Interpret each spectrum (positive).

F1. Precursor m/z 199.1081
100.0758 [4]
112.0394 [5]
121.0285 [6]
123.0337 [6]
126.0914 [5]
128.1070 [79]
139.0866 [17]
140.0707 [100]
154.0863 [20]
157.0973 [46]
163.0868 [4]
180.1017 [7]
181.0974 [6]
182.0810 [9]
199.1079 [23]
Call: Likely formula C9H14N2O3 ([M+H]+, ion C9H15N2O3+). (p = 0.78). It comes off at 0.6 min.

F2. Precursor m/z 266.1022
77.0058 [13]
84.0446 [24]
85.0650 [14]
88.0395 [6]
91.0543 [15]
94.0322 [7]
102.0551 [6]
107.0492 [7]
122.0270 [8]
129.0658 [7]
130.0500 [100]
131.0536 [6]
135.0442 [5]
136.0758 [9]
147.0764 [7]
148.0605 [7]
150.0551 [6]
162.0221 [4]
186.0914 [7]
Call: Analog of Phenylacetylglutamine (NC(=O)CCC(NC(=O)Cc1ccccc1)C(=O)O); mass difference +0.9840, +O -HN. (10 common, 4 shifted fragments) Ion C13H16NO5+, neutral C13H15NO5. The scaffold is a hypothesis. It comes off at 0.6 min.

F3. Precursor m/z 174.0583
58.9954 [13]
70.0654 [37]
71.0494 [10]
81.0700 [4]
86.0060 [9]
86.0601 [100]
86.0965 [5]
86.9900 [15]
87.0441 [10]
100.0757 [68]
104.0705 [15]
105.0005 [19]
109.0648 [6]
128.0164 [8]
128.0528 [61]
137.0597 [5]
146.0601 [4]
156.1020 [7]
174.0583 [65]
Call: The ion is C7H12NO2S+. (p = 0.98). It comes off at 0.7 min.

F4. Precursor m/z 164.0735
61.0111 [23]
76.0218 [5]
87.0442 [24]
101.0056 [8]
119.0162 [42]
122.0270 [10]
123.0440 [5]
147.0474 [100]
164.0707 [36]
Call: The ion is C6H14NO2S+. Class: Carboxylic acids and derivatives. (p = 1.00). It comes off at 0.7 min.

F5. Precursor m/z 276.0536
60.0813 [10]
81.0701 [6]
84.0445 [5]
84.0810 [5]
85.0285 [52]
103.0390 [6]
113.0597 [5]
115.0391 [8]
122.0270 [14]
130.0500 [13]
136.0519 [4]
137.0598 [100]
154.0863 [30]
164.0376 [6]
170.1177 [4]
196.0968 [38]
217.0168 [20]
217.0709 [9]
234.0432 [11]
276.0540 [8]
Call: Likely formula C10H13NO6S ([M+H]+, ion C10H14NO6S+). Class: Organic sulfuric acids and derivatives. (p = 0.94). It comes off at 0.7 min.
Possible structures for C10H13NO6S [M+H]+ (probability): CC(=O)NCCc1ccc(O)c(OS(=O)(=O)O)c1 (in silico) 13%; CC(=O)NCCc1ccc(OS(=O)(=O)O)c(O)c1 (in silico) 11%; other 76%

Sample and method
Species: Homo sapiens
Instrument: Q Exactive
Clinical group: healthy
Extract: methanol
Method: C18 positive ESI, Q Exactive
Material: urine
Dataset: Amerindians UrbanizationGradient
Keywords: feces, urine, skin, urban
